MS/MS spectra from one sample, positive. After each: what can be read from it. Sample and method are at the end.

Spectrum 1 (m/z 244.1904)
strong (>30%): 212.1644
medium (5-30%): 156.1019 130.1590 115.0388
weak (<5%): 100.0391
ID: C13H26NO3+; most likely C13H25NO3 as [M+H]+. No structure assigned. Class: Fatty Acyls. Observed at 14.9 min.
Structure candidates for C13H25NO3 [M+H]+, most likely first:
methyl 4-[bis(2-methylpropyl)amino]-4-oxobutanoate, COC(=O)CCC(=O)N(CC(C)C)CC(C)C (0.24)
CCCCN(CCCC)C(=O)CCC(=O)OC (in silico) (0.15)
something else (0.61)
Fragment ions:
100.0391: C4H6NO2+
115.0388: C5H7O3+
130.1590: C8H20N+
156.1019: C8H14NO2+ (C5H12O lost)
212.1644: C12H22NO2+ (CH4O lost)

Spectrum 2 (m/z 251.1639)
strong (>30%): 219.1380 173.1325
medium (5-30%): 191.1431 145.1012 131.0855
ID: C15H23O3+; most likely C15H22O3 as [M+H]+. No structure assigned. Observed at 15.7 min.
Structure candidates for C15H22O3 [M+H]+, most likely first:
C=C1C2CCC(C)(C)C1CCC(=O)C2C(=O)OC (0.06)
3-(2-adamantyl)-2-(methoxymethyl)prop-2-enoic acid, COCC(=CC1C2CC3CC(C2)CC1C3)C(=O)O (0.04)
something else (0.90)
Fragment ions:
131.0855: C10H11+
145.1012: C11H13+
173.1325: C13H17+ (C2H6O3 lost)
191.1431: C13H19O+ (C2H4O2 lost)
219.1380: C14H19O2+ (CH4O lost)

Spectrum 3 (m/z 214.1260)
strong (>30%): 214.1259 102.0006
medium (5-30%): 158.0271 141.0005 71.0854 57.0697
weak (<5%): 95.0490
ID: [M+H]+ of C11H19NOS: Octhilinone, CCCCCCCCn1sccc1=O. Class: Heteroaromatic compounds. Observed at 15.2 min.
Structure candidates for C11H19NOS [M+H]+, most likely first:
Octhilinone, CCCCCCCCn1sccc1=O (0.91)
something else (0.09)
Fragment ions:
57.0697: C4H9+ (*CCCC)
71.0854: C5H11+ (*CCCCC)
102.0006: C3H4NOS+
214.1259: C11H20NOS+ (precursor)

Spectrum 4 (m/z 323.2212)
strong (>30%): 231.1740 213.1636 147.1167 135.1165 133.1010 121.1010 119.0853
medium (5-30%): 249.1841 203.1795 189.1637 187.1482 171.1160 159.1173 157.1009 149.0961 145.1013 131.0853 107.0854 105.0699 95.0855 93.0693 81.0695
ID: Ion formula C19H31O4+; adduct and structure open. Observed at 15.2 min.
Fragment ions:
81.0695: C6H9+
93.0693: C7H9+
95.0855: C7H11+
105.0699: C8H9+
107.0854: C8H11+
119.0853: C9H11+
121.1010: C9H13+
131.0853: C10H11+
133.1010: C10H13+
135.1165: C10H15+
145.1013: C11H13+
147.1167: C11H15+
149.0961: C10H13O+
157.1009: C12H13+
159.1173: C12H15+
171.1160: C13H15+
187.1482: C14H19+
189.1637: C14H21+
203.1795: C15H23+
213.1636: C16H21+
231.1740: C16H23O+ (C3H8O3 lost)
249.1841: C16H25O2+ (C3H6O2 lost)

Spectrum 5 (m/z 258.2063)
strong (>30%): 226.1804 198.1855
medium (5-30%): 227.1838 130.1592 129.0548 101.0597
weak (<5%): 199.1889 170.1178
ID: C14H28NO3+; most likely C14H27NO3 as [M+H]+. No structure assigned. Class: Fatty Acyls. Observed at 15.7 min.
Structure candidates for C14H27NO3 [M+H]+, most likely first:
CCCCN(CCCC)C(=O)CCCC(=O)OC (in silico) (0.19)
something else (0.81)
Fragment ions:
101.0597: C5H9O2+
129.0548: C6H9O3+
130.1592: C8H20N+
170.1178: C9H16NO2+ (C5H12O lost)
198.1855: C12H24NO+ (C2H4O2 lost)
226.1804: C13H24NO2+ (CH4O lost)

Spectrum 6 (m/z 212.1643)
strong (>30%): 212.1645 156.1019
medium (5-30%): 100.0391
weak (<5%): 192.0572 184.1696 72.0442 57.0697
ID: Ion formula C12H22NO2+; adduct and structure open. Observed at 14.9 min.
Fragment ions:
100.0391: C4H6NO2+
156.1019: C8H14NO2+ (C4H8 lost)
184.1696: C11H22NO+ (CO lost)
212.1645: C12H22NO2+ (precursor)

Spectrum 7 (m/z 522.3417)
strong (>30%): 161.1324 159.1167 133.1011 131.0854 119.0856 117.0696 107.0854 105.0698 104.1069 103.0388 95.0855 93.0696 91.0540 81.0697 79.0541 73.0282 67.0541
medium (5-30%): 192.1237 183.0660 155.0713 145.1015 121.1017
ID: Ion formula probably C29H48NO7+. Observed at 15.4 min.
Fragment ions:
67.0541: C5H7+
73.0282: C3H5O2+
79.0541: C6H7+
81.0697: C6H9+
91.0540: C7H7+
93.0696: C7H9+
95.0855: C7H11+
103.0388: C4H7O3+
104.1069: C5H14NO+
105.0698: C8H9+
107.0854: C8H11+
117.0696: C9H9+
119.0856: C9H11+
121.1017: C9H13+
131.0854: C10H11+
133.1011: C10H13+
145.1015: C11H13+
159.1167: C12H15+
161.1324: C12H17+
192.1237: C8H18NO4+

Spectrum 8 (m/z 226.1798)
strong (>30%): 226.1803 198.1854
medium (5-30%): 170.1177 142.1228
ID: Ion formula C13H24NO2+; adduct and structure open. Class: Fatty Acyls. Observed at 15.7 min.
Fragment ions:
142.1228: C8H16NO+ (C5H8O lost)
170.1177: C9H16NO2+ (C4H8 lost)
198.1854: C12H24NO+ (CO lost)
226.1803: C13H24NO2+ (precursor)

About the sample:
Source given for the study: environmental samples
MS platform: Q Exactive
Preparation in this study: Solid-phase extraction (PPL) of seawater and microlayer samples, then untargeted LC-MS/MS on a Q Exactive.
This injection: setting: seaspray mesocosm; material: total organic matter; extract: solid-phase extraction (PPL)
Title: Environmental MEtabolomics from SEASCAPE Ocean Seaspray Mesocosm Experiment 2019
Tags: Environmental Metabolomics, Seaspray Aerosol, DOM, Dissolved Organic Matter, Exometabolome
